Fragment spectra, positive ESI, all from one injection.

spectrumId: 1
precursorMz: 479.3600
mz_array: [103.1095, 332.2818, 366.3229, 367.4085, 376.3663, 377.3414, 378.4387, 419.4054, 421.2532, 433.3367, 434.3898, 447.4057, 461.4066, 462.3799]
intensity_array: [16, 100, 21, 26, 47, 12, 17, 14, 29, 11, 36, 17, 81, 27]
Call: Unknown. Retention time: 8.8 min.

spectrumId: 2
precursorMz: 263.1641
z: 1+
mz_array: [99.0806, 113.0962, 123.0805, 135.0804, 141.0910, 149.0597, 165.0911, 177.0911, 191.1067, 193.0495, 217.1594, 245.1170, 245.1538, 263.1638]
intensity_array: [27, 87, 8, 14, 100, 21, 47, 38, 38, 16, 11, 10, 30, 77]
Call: Likely formula C16H22O3 ([M+H]+, ion C16H23O3+). Retention time: 9.1 min.
Peak assignments: 99.0806 = C6H11O+; 113.0962 = C7H13O+; 123.0805 = C8H11O+; 135.0804 = C9H11O+; 141.0910 = C8H13O2+; 149.0597 = C9H9O2+; 165.0911 = C10H13O2+; 177.0911 = C11H13O2+; 191.1067 = C12H15O2+; 217.1594 = C15H21O+; 245.1538 = C16H21O2+; 263.1638 = precursor

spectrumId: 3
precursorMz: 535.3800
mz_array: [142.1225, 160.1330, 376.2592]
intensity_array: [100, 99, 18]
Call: Unassigned. Retention time: 8.3 min.

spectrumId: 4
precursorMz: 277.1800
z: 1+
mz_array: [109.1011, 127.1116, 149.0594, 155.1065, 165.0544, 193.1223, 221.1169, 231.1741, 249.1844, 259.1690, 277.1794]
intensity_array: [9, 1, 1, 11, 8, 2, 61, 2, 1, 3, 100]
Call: Ion formula C17H25O3+; adduct and structure open. Retention time: 11.2 min.
Peak assignments: 109.1011 = C8H13+; 155.1065 = C9H15O2+; 165.0544 = C9H9O3+; 221.1169 = C13H17O3+; 259.1690 = C17H23O2+; 277.1794 = precursor

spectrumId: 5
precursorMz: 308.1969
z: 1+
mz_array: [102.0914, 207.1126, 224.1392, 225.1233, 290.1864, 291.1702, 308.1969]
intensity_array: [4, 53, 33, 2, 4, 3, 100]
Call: Ion formula C16H26N3O3+; adduct and structure open. Retention time: 10.6 min.
Peak assignments: 102.0914 = C5H12NO+; 207.1126 = C11H15N2O2+; 224.1392 = C11H18N3O2+; 290.1864 = C16H24N3O2+; 291.1702 = C16H23N2O3+; 308.1969 = precursor

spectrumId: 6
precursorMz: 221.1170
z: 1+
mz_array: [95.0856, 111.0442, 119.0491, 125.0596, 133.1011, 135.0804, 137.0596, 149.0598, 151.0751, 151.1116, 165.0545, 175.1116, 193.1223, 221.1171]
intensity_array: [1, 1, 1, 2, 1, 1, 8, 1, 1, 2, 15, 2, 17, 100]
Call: Ion formula C13H17O3+; adduct and structure open. Retention time: 10.9 min.
Peak assignments: 119.0491 = C8H7O+; 125.0596 = C7H9O2+; 133.1011 = C10H13+; 137.0596 = C8H9O2+; 149.0598 = C9H9O2+; 151.1116 = C10H15O+; 165.0545 = C9H9O3+; 175.1116 = C12H15O+; 193.1223 = C12H17O2+; 221.1171 = precursor

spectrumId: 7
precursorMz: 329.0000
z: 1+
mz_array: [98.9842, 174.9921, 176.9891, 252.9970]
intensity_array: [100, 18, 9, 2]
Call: Likely formula C10H14N2O4S2 ([M+K]+, ion C10H14KN2O4S2+). Class: Benzene and substituted derivatives. Retention time: 8.4 min.
Peak assignments: 98.9842 = C2H4KO2+; 176.9891 = C6H6KN2S+

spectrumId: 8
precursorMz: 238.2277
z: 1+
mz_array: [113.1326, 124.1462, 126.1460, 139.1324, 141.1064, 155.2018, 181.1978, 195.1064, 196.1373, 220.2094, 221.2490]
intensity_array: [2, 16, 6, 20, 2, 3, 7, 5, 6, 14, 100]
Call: Not annotated. Retention time: 10.4 min.

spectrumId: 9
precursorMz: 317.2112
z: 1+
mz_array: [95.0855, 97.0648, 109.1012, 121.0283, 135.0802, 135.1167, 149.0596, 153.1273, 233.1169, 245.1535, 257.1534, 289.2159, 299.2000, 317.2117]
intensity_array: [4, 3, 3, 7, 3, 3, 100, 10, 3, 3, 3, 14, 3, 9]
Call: Ion formula C20H29O3+; adduct and structure open. Retention time: 11.7 min.
Peak assignments: 121.0283 = C7H5O2+; 149.0596 = C9H9O2+; 153.1273 = C10H17O+; 289.2159 = C19H29O2+; 317.2117 = precursor

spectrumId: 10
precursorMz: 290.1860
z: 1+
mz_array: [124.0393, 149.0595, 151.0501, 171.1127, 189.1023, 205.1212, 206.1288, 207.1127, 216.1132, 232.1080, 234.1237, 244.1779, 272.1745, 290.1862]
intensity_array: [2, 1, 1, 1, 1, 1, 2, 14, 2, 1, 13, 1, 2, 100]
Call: Likely formula C16H23N3O2 ([M+H]+, ion C16H24N3O2+). Retention time: 10.8 min.
Peak assignments: 124.0393 = C6H6NO2+; 149.0595 = C9H9O2+; 151.0501 = C7H7N2O2+; 171.1127 = C8H15N2O2+; 189.1023 = C11H13N2O+; 205.1212 = C13H17O2+; 206.1288 = C11H16N3O+; 207.1127 = C11H15N2O2+; 216.1132 = C12H14N3O+; 232.1080 = C12H14N3O2+; 234.1237 = C12H16N3O2+; 272.1745 = C16H22N3O+; 290.1862 = precursor

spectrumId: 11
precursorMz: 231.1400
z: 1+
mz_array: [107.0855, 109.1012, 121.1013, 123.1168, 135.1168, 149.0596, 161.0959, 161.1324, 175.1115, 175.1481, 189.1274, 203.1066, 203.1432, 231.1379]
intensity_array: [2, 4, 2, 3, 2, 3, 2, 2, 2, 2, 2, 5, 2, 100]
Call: Ion formula C15H19O2+; adduct and structure open. Retention time: 8.9 min.
Peak assignments: 107.0855 = C8H11+; 109.1012 = C8H13+; 121.1013 = C9H13+; 123.1168 = C9H15+; 135.1168 = C10H15+; 149.0596 = C9H9O2+; 161.0959 = C11H13O+; 161.1324 = C12H17+; 175.1115 = C12H15O+; 175.1481 = C13H19+; 189.1274 = C13H17O+; 203.1066 = C13H15O2+; 203.1432 = C14H19O+; 231.1379 = precursor

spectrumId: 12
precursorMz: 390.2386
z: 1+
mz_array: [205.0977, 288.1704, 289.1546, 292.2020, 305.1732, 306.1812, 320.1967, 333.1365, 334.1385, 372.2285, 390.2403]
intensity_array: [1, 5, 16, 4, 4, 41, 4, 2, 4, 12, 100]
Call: Likely formula C21H31N3O4 ([M+H]+, ion C21H32N3O4+). Retention time: 10.3 min.
Peak assignments: 288.1704 = C16H22N3O2+; 289.1546 = C16H21N2O3+; 292.2020 = C16H26N3O2+; 306.1812 = C16H24N3O3+; 320.1967 = C17H26N3O3+; 372.2285 = C21H30N3O3+; 390.2403 = precursor

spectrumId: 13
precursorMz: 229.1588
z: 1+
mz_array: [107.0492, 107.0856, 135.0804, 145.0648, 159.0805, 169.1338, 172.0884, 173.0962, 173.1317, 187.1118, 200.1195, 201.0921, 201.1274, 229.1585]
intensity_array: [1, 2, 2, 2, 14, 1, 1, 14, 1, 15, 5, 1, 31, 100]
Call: Ion formula C16H21O+; adduct and structure open. Retention time: 10.4 min.
Peak assignments: 107.0856 = C8H11+; 135.0804 = C9H11O+; 145.0648 = C10H9O+; 159.0805 = C11H11O+; 173.0962 = C12H13O+; 187.1118 = C13H15O+; 200.1195 = C14H16O+•; 201.1274 = C14H17O+; 229.1585 = precursor

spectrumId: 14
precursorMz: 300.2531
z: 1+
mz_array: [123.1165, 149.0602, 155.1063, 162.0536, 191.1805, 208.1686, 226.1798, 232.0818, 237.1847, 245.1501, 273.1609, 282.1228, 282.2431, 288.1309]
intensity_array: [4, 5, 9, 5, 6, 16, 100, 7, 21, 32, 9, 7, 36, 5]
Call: Ion formula C17H34NO3+; adduct and structure open. Retention time: 7.7 min.
Peak assignments: 123.1165 = C9H15+; 155.1063 = C9H15O2+; 191.1805 = C14H23+; 226.1798 = C13H24NO2+; 237.1847 = C15H25O2+; 282.2431 = C17H32NO2+

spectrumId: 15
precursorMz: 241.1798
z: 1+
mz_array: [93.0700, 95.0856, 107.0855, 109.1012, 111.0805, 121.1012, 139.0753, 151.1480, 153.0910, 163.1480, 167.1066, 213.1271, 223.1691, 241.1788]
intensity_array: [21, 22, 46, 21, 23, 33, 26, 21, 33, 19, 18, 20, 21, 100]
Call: Ion formula C14H25O3+; adduct and structure open. Retention time: 9.1 min.
Peak assignments: 93.0700 = C7H9+; 95.0856 = C7H11+; 107.0855 = C8H11+; 109.1012 = C8H13+; 111.0805 = C7H11O+; 121.1012 = C9H13+; 139.0753 = C8H11O2+; 151.1480 = C11H19+; 153.0910 = C9H13O2+; 163.1480 = C12H19+; 167.1066 = C10H15O2+; 223.1691 = C14H23O2+; 241.1788 = precursor

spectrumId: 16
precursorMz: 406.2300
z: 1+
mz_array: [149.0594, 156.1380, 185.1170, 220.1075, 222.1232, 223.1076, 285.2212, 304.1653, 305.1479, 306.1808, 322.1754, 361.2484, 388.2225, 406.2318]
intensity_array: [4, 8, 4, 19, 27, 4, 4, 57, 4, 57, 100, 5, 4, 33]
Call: Likely formula C21H31N3O5 ([M+H]+, ion C21H32N3O5+). Retention time: 10.2 min.
Peak assignments: 156.1380 = C9H18NO+; 185.1170 = C10H17O3+; 220.1075 = C11H14N3O2+; 222.1232 = C11H16N3O2+; 304.1653 = C16H22N3O3+; 306.1808 = C16H24N3O3+; 322.1754 = C16H24N3O4+; 406.2318 = precursor

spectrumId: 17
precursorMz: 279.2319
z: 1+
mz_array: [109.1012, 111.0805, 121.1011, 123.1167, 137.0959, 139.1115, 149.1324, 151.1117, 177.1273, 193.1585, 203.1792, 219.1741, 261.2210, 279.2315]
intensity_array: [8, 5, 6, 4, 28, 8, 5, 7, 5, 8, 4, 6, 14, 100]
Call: Ion formula C18H31O2+; adduct and structure open. Retention time: 11.4 min.
Peak assignments: 109.1012 = C8H13+; 111.0805 = C7H11O+; 121.1011 = C9H13+; 123.1167 = C9H15+; 137.0959 = C9H13O+; 139.1115 = C9H15O+; 149.1324 = C11H17+; 151.1117 = C10H15O+; 177.1273 = C12H17O+; 193.1585 = C13H21O+; 203.1792 = C15H23+; 219.1741 = C15H23O+; 261.2210 = C18H29O+; 279.2315 = precursor

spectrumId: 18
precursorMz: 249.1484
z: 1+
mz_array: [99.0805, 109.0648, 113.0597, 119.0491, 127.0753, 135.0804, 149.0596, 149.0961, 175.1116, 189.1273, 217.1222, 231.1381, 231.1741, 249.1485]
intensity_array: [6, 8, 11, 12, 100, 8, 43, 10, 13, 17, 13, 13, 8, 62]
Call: Ion formula C15H21O3+; adduct and structure open. Retention time: 8.9 min.
Peak assignments: 99.0805 = C6H11O+; 109.0648 = C7H9O+; 113.0597 = C6H9O2+; 119.0491 = C8H7O+; 127.0753 = C7H11O2+; 135.0804 = C9H11O+; 149.0596 = C9H9O2+; 149.0961 = C10H13O+; 175.1116 = C12H15O+; 189.1273 = C13H17O+; 217.1222 = C14H17O2+; 231.1381 = C15H19O2+; 249.1485 = precursor

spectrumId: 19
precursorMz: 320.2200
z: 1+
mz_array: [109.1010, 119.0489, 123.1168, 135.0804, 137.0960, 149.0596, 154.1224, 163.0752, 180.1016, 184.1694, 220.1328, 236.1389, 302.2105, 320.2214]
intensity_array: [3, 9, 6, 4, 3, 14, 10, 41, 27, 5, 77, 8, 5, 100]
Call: Likely formula C19H29NO3 ([M+H]+, ion C19H30NO3+). Class: Benzene and substituted derivatives. Retention time: 10.5 min.
Candidates for C19H29NO3 [M+H]+, with the chance of each: Cc1ccc(C(=O)OCCN2C(C)(C)CC(O)CC2(C)C)cc1 (in silico) 15%; something else 85%
Peak assignments: 109.1010 = C8H13+; 119.0489 = C8H7O+; 123.1168 = C9H15+; 135.0804 = C9H11O+; 137.0960 = C9H13O+; 149.0596 = C9H9O2+; 154.1224 = C9H16NO+; 163.0752 = C10H11O2+; 180.1016 = C10H14NO2+; 184.1694 = C11H22NO+; 220.1328 = C13H18NO2+; 302.2105 = C19H28NO2+; 320.2214 = precursor

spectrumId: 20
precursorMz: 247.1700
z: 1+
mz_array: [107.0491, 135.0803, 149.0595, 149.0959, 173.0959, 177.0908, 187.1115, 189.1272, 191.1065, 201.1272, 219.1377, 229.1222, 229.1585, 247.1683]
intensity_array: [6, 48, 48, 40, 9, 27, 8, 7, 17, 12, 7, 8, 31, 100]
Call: Ion formula C16H23O2+; adduct and structure open. Retention time: 10.1 min.
Peak assignments: 107.0491 = C7H7O+; 135.0803 = C9H11O+; 149.0595 = C9H9O2+; 149.0959 = C10H13O+; 173.0959 = C12H13O+; 177.0908 = C11H13O2+; 187.1115 = C13H15O+; 189.1272 = C13H17O+; 191.1065 = C12H15O2+; 201.1272 = C14H17O+; 219.1377 = C14H19O2+; 229.1585 = C16H21O+; 247.1683 = precursor

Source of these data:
Sample origin: Homo sapiens
Acquired on: LTQ Orbitrap Velos
Study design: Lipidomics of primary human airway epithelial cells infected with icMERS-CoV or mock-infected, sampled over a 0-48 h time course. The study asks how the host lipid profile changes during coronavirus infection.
Sample metadata: time: 36 h; treatment: mock infection; method: lipidomics LC-MS/MS positive mode, HSS T3 column, LTQ Orbitrap Velos; material: primary human airway epithelial cells
Title: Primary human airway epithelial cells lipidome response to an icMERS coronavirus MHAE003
